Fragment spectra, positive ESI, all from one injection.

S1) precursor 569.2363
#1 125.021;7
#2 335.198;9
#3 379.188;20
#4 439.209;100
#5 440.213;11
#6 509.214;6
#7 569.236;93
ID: Likely formula C29H38O10 ([M+Na]+, ion C29H38NaO10+). Likely class: Prenol lipids. Retention 393 s.

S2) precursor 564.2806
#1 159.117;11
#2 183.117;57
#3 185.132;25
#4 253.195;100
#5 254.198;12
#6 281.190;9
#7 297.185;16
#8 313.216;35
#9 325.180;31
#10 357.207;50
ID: Likely formula C29H38O10 ([M+NH4]+, ion C29H42NO10+). Likely class: Prenol lipids. This ion alone may not settle the call. Retention 394 s.

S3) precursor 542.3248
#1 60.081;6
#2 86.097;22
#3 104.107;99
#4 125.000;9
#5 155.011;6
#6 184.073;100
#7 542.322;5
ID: Lipid: LPC 20:5 (C28H48NO7P, [M+H]+). Retention 397 s.

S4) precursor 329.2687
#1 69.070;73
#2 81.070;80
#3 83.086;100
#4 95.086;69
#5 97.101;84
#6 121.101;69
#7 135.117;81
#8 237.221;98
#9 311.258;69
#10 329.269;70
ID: [M+H]+ of MG 16:1, C19H36O4. Retention 398 s.

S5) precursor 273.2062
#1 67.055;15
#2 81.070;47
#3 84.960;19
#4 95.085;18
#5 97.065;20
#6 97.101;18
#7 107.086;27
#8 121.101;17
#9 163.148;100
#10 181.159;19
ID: Ion formula C15H29O4+; adduct and structure open. Retention 403 s.

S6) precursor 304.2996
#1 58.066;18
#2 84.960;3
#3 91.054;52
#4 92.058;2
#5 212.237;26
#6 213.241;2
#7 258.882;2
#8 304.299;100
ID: Benzododecinium, CCCCCCCCCCCC[N+](C)(C)Cc1ccccc1 or a close isomer (C21H38N, [M]+). Likely class: Benzene and substituted derivatives. Retention 403 s.
Candidates for C21H38N [M]+, with the chance of each: Benzododecinium, CCCCCCCCCCCC[N+](C)(C)Cc1ccccc1 96%; other 4%

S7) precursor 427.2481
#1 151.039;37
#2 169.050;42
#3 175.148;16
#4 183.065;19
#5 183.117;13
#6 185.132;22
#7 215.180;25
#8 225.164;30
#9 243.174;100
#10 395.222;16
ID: Ion formula C26H35O5+; adduct and structure open. Retention 404 s.

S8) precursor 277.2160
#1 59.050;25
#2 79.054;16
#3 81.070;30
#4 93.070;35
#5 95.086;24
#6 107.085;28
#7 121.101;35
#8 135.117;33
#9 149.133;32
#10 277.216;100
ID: Ion formula C18H29O2+; adduct and structure open. Retention 405 s.

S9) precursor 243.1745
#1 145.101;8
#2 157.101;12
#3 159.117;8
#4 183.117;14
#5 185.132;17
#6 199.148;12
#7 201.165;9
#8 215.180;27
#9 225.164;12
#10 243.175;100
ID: Ion formula C17H23O+; adduct and structure open. Retention 405 s.

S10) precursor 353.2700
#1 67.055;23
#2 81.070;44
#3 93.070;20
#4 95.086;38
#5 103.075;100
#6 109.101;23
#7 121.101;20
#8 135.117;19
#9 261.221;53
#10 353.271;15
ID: Likely formula C21H36O4 ([M+H]+, ion C21H37O4+). Retention 406 s.

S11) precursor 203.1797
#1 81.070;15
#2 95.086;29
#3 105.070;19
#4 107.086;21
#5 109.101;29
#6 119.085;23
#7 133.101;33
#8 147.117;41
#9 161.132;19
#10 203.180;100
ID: Ion formula C15H23+; adduct and structure open. Retention 407 s.

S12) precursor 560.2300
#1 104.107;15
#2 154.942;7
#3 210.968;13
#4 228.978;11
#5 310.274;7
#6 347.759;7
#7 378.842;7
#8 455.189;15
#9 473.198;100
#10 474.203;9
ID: No annotation. Retention 411 s.

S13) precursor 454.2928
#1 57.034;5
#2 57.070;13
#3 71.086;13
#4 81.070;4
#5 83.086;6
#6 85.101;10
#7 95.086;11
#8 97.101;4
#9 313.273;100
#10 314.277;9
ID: lysophosphatidylethanolamine; LPE 16:0; C21H44NO7P; [M+H]+. Retention 411 s.

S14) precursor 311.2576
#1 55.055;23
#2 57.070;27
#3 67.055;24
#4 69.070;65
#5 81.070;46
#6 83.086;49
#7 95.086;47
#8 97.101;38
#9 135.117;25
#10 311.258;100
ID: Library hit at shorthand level: MG 16:1 | C19H36O4 | [M+H-H2O]+. Class: monoacylglycerol. Retention 412 s.

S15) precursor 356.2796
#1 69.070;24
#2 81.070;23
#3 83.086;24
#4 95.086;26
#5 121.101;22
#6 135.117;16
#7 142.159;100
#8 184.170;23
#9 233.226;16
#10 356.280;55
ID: Likely formula C20H37NO4 ([M+H]+, ion C20H38NO4+). Retention 413 s.

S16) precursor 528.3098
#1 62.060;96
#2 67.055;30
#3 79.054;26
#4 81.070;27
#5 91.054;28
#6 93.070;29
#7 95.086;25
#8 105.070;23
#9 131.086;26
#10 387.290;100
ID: Fragments are those of a lysophosphatidylethanolamine. Mass fits LPE 22:5, C27H46NO7P, as [M+H]+. Retention 416 s.

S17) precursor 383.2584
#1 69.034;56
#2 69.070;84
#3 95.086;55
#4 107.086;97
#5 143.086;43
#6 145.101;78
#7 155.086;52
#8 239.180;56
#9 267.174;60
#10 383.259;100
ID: Ion formula C25H35O3+; adduct and structure open. Retention 417 s.

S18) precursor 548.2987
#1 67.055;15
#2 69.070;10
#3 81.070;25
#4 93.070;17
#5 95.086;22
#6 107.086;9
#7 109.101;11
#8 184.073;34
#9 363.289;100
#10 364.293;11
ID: [M+H]+ of LPS 20:3, C26H46NO9P. Retention 417 s.

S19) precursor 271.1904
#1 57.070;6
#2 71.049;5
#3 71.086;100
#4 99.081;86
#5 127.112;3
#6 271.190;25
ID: Ion formula C15H27O4+; adduct and structure open. Retention 418 s.
Candidates, with the chance of each: 2,3-dihexanoyl-glycerol, CCCCCC(=O)OCC(CO)OC(=O)CCCCC as [M+H-H2O]+ 12%; 3-hexanoyloxyprop-2-enyl hexanoate, CCCCCC(=O)OC=CCOC(=O)CCCCC as [M+H]+ 9%; other 79%

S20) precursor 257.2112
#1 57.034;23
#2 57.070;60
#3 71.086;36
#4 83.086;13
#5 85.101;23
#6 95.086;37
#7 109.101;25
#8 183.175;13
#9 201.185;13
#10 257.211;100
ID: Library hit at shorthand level: MG 12:0 | C15H30O4 | [M+H-H2O]+. Belongs to monoacylglycerol. Retention 418 s.

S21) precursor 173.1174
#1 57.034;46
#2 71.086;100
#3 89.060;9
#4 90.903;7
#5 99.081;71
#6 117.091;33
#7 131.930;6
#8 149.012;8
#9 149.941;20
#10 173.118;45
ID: Ion formula C9H17O3+; adduct and structure open. Retention 418 s.
Candidates, with the chance of each: [(2R)-2,3-dihydroxypropyl] hexanoate, CCCCCC(=O)OCC(O)CO as [M+H-H2O]+ 28%; oxiran-2-ylmethyl hexanoate, CCCCCC(=O)OCC1CO1 as [M+H]+ 7%; other 65%

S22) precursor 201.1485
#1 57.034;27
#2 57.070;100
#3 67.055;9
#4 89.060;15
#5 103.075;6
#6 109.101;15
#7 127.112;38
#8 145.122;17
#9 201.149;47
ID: Ion formula C11H21O3+; adduct and structure open. Retention 420 s.

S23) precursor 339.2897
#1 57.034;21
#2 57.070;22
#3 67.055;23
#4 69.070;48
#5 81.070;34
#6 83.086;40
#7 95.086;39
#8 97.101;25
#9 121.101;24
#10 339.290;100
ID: Ion formula C21H39O3+; adduct and structure open. Likely class: Glycerolipids. May be an in-source fragment. Retention 421 s.

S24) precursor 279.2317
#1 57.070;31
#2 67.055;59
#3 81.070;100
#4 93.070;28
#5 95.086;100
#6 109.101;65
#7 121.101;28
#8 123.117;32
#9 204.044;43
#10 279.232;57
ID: Ion formula C18H31O2+; adduct and structure open. Likely class: Fatty Acyls. Retention 422 s.

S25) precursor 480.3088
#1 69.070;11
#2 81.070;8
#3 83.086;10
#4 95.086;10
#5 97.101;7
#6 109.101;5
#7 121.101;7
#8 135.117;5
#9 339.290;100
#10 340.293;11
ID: Fragments are those of a lysophosphatidylethanolamine. Mass fits LPE 18:1, C23H46NO7P, as [M+H]+. Retention 423 s.

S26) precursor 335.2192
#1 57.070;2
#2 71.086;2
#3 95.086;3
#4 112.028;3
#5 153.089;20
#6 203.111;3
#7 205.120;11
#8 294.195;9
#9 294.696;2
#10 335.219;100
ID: Likely formula C18H32O4 ([M+Na]+, ion C18H32NaO4+). Retention 423 s.
Candidates for C18H32O4 [M+Na]+, with the chance of each: CCCCCCC(=O)OCC=CCOC(=O)CCCCCC (in silico) 7%; CCCCCCC(=O)OOC(=O)C1CC(C)CCC1C(C)C 4%; 11-heptanoyloxyundec-9-enoic acid, CCCCCCC(=O)OCC=CCCCCCCCC(=O)O 4%; CCCCCCC(=O)OOC(=O)C1(C(C)C)CCC(C)CC1 3%; other 82%

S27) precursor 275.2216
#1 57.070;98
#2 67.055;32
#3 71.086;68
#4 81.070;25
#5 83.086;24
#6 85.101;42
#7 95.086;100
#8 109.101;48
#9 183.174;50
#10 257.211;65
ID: [M+H]+ of MG 12:0, C15H30O4. Retention 425 s.

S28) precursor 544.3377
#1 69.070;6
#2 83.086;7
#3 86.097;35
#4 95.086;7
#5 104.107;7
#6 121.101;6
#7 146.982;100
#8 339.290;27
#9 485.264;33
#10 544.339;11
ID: [M+Na]+ of LPC 18:1, C26H52NO7P. Retention 425 s.

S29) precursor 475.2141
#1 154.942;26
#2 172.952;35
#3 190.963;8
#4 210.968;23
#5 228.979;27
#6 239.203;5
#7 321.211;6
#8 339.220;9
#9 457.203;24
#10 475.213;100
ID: Unknown. Retention 427 s.

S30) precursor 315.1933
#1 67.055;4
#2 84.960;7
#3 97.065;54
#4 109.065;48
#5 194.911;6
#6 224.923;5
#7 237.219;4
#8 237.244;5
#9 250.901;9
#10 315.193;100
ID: Ion formula C18H28NaO3+; adduct and structure open. This ion alone may not settle the call. Retention 427 s.

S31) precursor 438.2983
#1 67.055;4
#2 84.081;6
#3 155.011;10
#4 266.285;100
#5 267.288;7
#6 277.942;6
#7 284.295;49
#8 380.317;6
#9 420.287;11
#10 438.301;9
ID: Lipid LPE O-16:1 (C21H44NO6P, [M+H]+), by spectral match. Class: ether lysophosphatidylethanolamine. Retention 428 s.

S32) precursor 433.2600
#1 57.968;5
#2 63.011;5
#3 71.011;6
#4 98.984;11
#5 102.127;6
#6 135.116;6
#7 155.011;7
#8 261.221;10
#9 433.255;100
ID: Unassigned. Retention 431 s.

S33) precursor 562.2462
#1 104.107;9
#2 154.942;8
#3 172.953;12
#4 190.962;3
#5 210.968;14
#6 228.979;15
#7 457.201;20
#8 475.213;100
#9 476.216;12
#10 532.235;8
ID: Not annotated. Retention 432 s.

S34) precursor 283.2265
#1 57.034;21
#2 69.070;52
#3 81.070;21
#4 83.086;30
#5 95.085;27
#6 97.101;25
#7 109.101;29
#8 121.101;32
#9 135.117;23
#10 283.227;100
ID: Ion formula C17H31O3+; adduct and structure open. Likely class: Glycerolipids. Retention 433 s.

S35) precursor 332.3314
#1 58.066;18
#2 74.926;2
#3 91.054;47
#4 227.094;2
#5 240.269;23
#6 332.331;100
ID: Benzyl-dimethyl-tetradecylammonium, CCCCCCCCCCCCCC[N+](C)(C)Cc1ccccc1 or a close isomer (C23H42N, [M]+). Likely class: Benzene and substituted derivatives. Retention 433 s.
Candidates for C23H42N [M]+, with the chance of each: Benzyl-dimethyl-tetradecylammonium, CCCCCCCCCCCCCC[N+](C)(C)Cc1ccccc1 97%; other 3%

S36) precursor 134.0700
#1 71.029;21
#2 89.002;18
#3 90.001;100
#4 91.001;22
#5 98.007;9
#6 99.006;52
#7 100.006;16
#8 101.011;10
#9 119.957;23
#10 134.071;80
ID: No confident match or formula. Retention 435 s.

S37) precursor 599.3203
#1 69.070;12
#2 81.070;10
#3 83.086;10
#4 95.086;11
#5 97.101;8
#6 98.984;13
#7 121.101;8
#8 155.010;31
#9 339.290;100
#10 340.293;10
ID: [M+H]+ of LPI 18:1, C27H51O12P. Retention 436 s.

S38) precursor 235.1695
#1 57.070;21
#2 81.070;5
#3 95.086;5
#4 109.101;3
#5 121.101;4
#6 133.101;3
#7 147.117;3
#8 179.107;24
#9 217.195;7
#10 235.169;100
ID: Likely formula C15H22O2 ([M+H]+, ion C15H23O2+). Retention 436 s.
Candidates for C15H22O2 [M+H]+, with the chance of each: 3,5-Ditert-butyl-4-hydroxybenzaldehyde, CC(C)(C)c1cc(C=O)cc(C(C)(C)C)c1O 22%; 3,5-Di-tert-butylsalicylaldehyde, CC(C)(C)c1cc(C=O)c(O)c(C(C)(C)C)c1 13%; 3,5-Di-tert-butylbenzoic acid, CC(C)(C)c1cc(C(=O)O)cc(C(C)(C)C)c1 4%; other 61%

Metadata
Organism or sample type: Escherichia coli
Instrument: Q Exactive
Preparation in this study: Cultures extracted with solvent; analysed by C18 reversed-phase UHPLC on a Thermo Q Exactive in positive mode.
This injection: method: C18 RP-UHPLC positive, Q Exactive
Title: cheese cultures - Jan 2018
